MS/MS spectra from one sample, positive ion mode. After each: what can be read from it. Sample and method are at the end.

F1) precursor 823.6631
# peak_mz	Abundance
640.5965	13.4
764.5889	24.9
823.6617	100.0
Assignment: [M+Na]+ of SM 41:1;O2, C46H93N2O6P. (p = 0.95). Retention time: 8.2 min.

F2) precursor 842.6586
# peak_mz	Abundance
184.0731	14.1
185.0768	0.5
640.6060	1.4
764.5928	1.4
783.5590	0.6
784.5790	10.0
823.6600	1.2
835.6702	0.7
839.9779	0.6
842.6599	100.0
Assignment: phosphatidylcholine; PC 40:2; C48H92NO8P; [M+H]+. Retention time: 8.2 min.

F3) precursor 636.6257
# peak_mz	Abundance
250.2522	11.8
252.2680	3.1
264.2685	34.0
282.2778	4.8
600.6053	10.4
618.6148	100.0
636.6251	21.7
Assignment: Fragments: 264.2685 C18H34N+, 250.2522 C17H32N+. [M+H]+ of Cer 41:1;O2, C41H81NO3 (rule-based lipid annotation). Retention time: 8.8 min.

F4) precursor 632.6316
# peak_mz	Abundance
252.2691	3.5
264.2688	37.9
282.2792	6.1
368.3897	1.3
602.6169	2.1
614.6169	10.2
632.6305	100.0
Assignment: Fragment formulas: 282.2792 C18H36NO+, 264.2688 C18H34N+. Composition C42H82NO2+; not identified further. Class: Sphingolipids. (p = 1.00). Retention time: 9.0 min.

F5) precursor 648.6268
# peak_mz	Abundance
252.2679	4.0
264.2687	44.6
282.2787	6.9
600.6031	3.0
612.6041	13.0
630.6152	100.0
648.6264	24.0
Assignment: Assigned ions: 630.6152 C42H80NO2+, 264.2687 C18H34N+. ceramide; Cer 18:1;O2/24:1; C42H81NO3; [M+H]+. Retention time: 8.6 min.

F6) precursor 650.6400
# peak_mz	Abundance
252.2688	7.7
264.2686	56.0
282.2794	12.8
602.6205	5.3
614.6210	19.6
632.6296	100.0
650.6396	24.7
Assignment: Peaks explained: 614.6210 C42H80NO+, 264.2686 C18H34N+. [M+H]+ of Cer 18:1;O2/24:0, C42H83NO3 (rule-based lipid annotation). Retention time: 9.0 min.

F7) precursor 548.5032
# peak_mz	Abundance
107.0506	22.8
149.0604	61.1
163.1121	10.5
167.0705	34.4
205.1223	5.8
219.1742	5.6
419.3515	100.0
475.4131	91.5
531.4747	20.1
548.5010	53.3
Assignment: Composition C35H66NO3+; not identified further. (p = 1.00). Retention time: 8.3 min.

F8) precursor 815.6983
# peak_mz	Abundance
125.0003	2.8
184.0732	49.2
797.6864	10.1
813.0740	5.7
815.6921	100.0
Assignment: Fragment formulas: 797.6864 C47H94N2O5P+, 184.0732 C5H15NO4P+, 125.0003 C2H6O4P+. sphingomyelin; SM 42:1;O2; C47H95N2O6P; [M+H]+. Only the total of carbons and double bonds is known. Retention time: 8.4 min.

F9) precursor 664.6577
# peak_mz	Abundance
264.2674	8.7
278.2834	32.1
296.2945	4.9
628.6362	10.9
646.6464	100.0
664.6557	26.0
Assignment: Fragment formulas: 646.6464 C43H84NO2+, 628.6362 C43H82NO+, 278.2834 C19H36N+, 264.2674 C18H34N+. Ion C43H86NO3+, likely [M+H]+ of C43H85NO3; structure open. (p = 0.99). Retention time: 9.1 min.

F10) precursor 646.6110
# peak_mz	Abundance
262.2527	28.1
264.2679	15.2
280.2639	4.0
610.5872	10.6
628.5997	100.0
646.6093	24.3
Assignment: Main product ions: 628.5997 C42H78NO2+, 262.2527 C18H32N+. Composition C42H80NO3+; not identified further. (p = 0.99). Retention time: 8.2 min.

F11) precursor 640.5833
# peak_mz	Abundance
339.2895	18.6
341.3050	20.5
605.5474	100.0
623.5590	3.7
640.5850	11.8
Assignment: Main product ions: 605.5474 C39H73O4+, 341.3050 C21H41O3+, 339.2895 C21H39O3+. Level 3: DG 18:0_18:1 | C39H74O5 | [M+NH4]+. Retention time: 8.6 min.

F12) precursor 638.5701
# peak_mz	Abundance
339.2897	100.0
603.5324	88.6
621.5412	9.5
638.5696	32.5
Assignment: Fragment formulas: 603.5324 C39H71O4+, 339.2897 C21H39O3+. [M+NH4]+ of DG 18:1_18:1, C39H72O5 (rule-based lipid annotation). Retention time: 8.1 min.

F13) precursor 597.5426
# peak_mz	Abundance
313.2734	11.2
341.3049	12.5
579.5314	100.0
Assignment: Fragment formulas: 579.5314 C37H71O4+, 341.3049 C21H41O3+. Ion C37H73O5+, likely [M+H]+ of C37H72O5; structure open. (p = 1.00). Retention time: 8.5 min.

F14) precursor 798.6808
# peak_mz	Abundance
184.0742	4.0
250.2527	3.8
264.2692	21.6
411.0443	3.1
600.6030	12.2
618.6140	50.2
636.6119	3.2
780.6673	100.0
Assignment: Peaks explained: 780.6673 C47H90NO7+, 264.2692 C18H34N+. Ion C47H92NO8+, likely [M+H]+ of C47H91NO8; structure open. (p = 1.00). Retention time: 8.3 min.

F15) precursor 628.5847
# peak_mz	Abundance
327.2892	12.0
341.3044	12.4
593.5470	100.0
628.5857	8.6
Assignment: Fragments: 593.5470 C38H73O4+, 341.3044 C21H41O3+. Ion C38H78NO5+, likely [M+NH4]+ of C38H74O5; structure open. Class: Glycerolipids. (p = 0.99). Retention time: 8.7 min.

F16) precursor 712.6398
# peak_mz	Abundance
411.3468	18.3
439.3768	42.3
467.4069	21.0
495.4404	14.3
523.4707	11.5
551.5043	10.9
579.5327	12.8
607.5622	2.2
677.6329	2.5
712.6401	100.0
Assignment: Level 3: TG 40:0 | C43H82O6 | [M+NH4]+. Retention time: 9.6 min.

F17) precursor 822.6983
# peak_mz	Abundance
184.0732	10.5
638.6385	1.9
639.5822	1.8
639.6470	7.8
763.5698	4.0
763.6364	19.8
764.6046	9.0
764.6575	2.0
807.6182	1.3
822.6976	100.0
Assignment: No annotation. Retention time: 8.4 min.

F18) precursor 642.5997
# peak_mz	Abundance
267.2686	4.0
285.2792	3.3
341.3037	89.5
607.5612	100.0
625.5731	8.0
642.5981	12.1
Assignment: Fragment formulas: 625.5731 C39H77O5+, 341.3037 C21H41O3+. DG 18:0_18:0, C39H76O5, [M+NH4]+; diacylglycerol by its class-specific fragments. Retention time: 8.8 min.

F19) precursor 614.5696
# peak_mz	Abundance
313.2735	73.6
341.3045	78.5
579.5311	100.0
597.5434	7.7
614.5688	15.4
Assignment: Assigned ions: 341.3045 C21H41O3+, 313.2735 C19H37O3+. [M+NH4]+ of DG 16:0_18:0, C37H72O5 (rule-based lipid annotation). Retention time: 8.4 min.

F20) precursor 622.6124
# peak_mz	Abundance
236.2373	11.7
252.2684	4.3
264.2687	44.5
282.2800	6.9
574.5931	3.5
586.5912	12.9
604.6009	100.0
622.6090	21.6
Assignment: Assigned ions: 604.6009 C40H78NO2+, 586.5912 C40H76NO+, 264.2687 C18H34N+. Fragments are those of a ceramide. Mass fits Cer 18:1;O2/22:0, C40H79NO3, as [M+H]+. Retention time: 8.5 min.

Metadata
Organism or sample type: Homo sapiens
Sample: method: positive mode QTOF; clinical group: healthy control; material: fasted plasma
Data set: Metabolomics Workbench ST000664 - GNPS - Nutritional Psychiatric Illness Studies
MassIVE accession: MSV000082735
